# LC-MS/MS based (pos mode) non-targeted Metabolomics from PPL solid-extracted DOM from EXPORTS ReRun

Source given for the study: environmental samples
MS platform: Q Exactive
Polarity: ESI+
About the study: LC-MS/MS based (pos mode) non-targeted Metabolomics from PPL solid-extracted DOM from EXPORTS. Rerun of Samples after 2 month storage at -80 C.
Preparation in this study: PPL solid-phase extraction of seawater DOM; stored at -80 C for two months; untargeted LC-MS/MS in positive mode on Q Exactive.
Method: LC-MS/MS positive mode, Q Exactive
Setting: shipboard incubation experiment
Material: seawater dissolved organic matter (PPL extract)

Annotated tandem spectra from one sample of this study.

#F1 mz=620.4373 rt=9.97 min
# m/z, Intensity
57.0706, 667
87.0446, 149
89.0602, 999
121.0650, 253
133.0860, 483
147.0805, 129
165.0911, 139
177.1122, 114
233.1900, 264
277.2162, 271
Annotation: C32H62NO10+; most likely C32H58O10 as [M+NH4]+. No structure assigned. Estimated probability 0.99.
Peak assignments: m/z 57.0706 C4H9+; m/z 87.0446 C4H7O2+; m/z 89.0602 C4H9O2+; m/z 121.0650 C8H9O+; m/z 133.0860 C6H13O3+; m/z 147.0805 C10H11O+; m/z 165.0911 C10H13O2+; m/z 177.1122 C8H17O4+; m/z 233.1900 C16H25O+; m/z 277.2162 C18H29O2+
Possible structures for C32H58O10 [M+NH4]+ (probability): Igepal CA, CC(C)(C)CC(C)(C)c1ccc(OCCOCCOCCOCCOCCOCCOCCOCCOCCO)cc1 48%; CCCCCCCCc1ccc(OCCOCCOCCOCCOCCOCCOCCOCCOCCO)cc1 10%; something else 42%

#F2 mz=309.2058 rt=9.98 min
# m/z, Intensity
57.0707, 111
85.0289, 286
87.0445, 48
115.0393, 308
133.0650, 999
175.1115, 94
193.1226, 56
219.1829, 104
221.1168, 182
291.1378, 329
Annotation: Composition C18H29O4+; not identified further. Estimated probability 1.00.
Peak assignments: m/z 57.0707 C4H9+; m/z 85.0289 C4H5O2+; m/z 87.0445 C4H7O2+; m/z 115.0393 C5H7O3+; m/z 133.0650 C9H9O+; m/z 175.1115 C12H15O+; m/z 193.1226 C12H17O2+

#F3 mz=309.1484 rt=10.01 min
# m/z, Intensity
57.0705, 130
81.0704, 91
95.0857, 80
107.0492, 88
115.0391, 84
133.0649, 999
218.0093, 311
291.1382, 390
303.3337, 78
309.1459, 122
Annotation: Composition C20H21O3+; not identified further. Estimated probability 0.98.
Peak assignments: m/z 57.0705 C4H9+; m/z 81.0704 C6H9+; m/z 95.0857 C7H11+; m/z 107.0492 C7H7O+; m/z 115.0391 C5H7O3+; m/z 133.0649 C9H9O+; m/z 291.1382 C20H19O2+; m/z 309.1459 C20H21O3+ precursor

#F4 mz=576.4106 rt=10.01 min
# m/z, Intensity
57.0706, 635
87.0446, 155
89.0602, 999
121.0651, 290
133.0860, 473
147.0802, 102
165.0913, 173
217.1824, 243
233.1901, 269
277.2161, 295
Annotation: Composition C30H58NO9+; not identified further. Estimated probability 1.00.
Peak assignments: m/z 57.0706 C4H9+; m/z 87.0446 C4H7O2+; m/z 89.0602 C4H9O2+; m/z 121.0651 C8H9O+; m/z 133.0860 C6H13O3+; m/z 147.0802 C10H11O+; m/z 165.0913 C10H13O2+; m/z 217.1824 C15H23N+•; m/z 233.1901 C16H25O+; m/z 277.2161 C18H29O2+

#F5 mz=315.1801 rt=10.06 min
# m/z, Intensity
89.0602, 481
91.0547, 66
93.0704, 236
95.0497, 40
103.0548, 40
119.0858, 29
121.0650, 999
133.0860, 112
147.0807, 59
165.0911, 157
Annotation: Composition C16H27O6+; not identified further. Likely class: Phenol ethers. Possibly formed in the source. Estimated probability 1.00.
Peak assignments: m/z 89.0602 C4H9O2+; m/z 91.0547 C7H7+; m/z 93.0704 C7H9+; m/z 95.0497 C6H7O+; m/z 121.0650 C8H9O+; m/z 133.0860 C6H13O3+; m/z 147.0807 C10H11O+; m/z 165.0911 C10H13O2+

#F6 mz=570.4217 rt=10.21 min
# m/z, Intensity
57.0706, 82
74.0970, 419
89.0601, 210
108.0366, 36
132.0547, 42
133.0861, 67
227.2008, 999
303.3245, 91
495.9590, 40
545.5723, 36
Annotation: Composition C28H60NO10+; not identified further. Estimated probability 0.99.
Peak assignments: m/z 57.0706 C4H9+; m/z 89.0601 C4H9O2+; m/z 133.0861 C6H13O3+; m/z 227.2008 C14H27O2+

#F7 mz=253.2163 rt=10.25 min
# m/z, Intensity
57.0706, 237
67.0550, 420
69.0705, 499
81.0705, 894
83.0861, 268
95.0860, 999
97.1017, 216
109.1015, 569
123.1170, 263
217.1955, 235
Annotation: Composition C16H29O2+; not identified further. Likely class: Fatty Acyls. Estimated probability 1.00.
Peak assignments: m/z 57.0706 C4H9+; m/z 67.0550 C5H7+; m/z 69.0705 C5H9+; m/z 81.0705 C6H9+; m/z 83.0861 C6H11+; m/z 95.0860 C7H11+; m/z 97.1017 C7H13+; m/z 109.1015 C8H13+; m/z 123.1170 C9H15+; m/z 217.1955 C16H25+

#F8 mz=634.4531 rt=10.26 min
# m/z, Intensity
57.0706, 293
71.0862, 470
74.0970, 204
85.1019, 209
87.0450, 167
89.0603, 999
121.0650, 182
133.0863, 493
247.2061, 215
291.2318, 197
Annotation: Composition C33H64NO10+; not identified further. Estimated probability 1.00.
Peak assignments: m/z 57.0706 C4H9+; m/z 71.0862 C5H11+; m/z 85.1019 C6H13+; m/z 87.0450 C4H7O2+; m/z 89.0603 C4H9O2+; m/z 121.0650 C8H9O+; m/z 133.0863 C6H13O3+; m/z 247.2061 C17H27O+

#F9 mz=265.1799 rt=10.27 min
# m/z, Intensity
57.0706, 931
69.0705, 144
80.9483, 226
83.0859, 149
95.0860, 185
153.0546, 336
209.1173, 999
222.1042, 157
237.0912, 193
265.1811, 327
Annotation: C16H25O3+; most likely C16H24O3 as [M+H]+. No structure assigned. Likely class: Benzene and substituted derivatives. Estimated probability 0.94.
Peak assignments: m/z 57.0706 C4H9+; m/z 69.0705 C5H9+; m/z 83.0859 C6H11+; m/z 95.0860 C7H11+; m/z 153.0546 C8H9O3+; m/z 209.1173 C12H17O3+; m/z 265.1811 C16H25O3+ precursor
Possible structures for C16H24O3 [M+H]+ (probability): Methyl 3,5-di-tert-butyl-4-hydroxybenzoate, COC(=O)c1cc(C(C)(C)C)c(O)c(C(C)(C)C)c1 52%; something else 48%

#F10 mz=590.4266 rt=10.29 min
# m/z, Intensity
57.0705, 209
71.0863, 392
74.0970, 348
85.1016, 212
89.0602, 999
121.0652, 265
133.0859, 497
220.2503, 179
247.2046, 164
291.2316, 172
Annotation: Composition C31H60NO9+; not identified further. Likely class: Phenol ethers. Estimated probability 1.00.
Peak assignments: m/z 57.0705 C4H9+; m/z 71.0863 C5H11+; m/z 85.1016 C6H13+; m/z 121.0652 C8H9O+

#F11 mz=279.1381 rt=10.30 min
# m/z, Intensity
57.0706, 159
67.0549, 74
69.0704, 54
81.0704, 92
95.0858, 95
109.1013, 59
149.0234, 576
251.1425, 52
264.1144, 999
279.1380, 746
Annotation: Composition C19H19O2+; not identified further. Estimated probability 1.00.
Peak assignments: m/z 57.0706 C4H9+; m/z 67.0549 C5H7+; m/z 69.0704 C5H9+; m/z 81.0704 C6H9+; m/z 95.0858 C7H11+; m/z 109.1013 C8H13+; m/z 264.1144 C18H16O2+•; m/z 279.1380 C19H19O2+ precursor

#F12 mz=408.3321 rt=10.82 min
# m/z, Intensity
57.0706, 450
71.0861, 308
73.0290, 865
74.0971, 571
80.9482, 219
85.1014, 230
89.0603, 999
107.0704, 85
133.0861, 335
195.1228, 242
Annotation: Composition C21H46NO6+; not identified further. Estimated probability 0.98.
Peak assignments: m/z 57.0706 C4H9+; m/z 71.0861 C5H11+; m/z 73.0290 C3H5O2+; m/z 85.1014 C6H13+; m/z 107.0704 C4H11O3+; m/z 195.1228 C8H19O5+
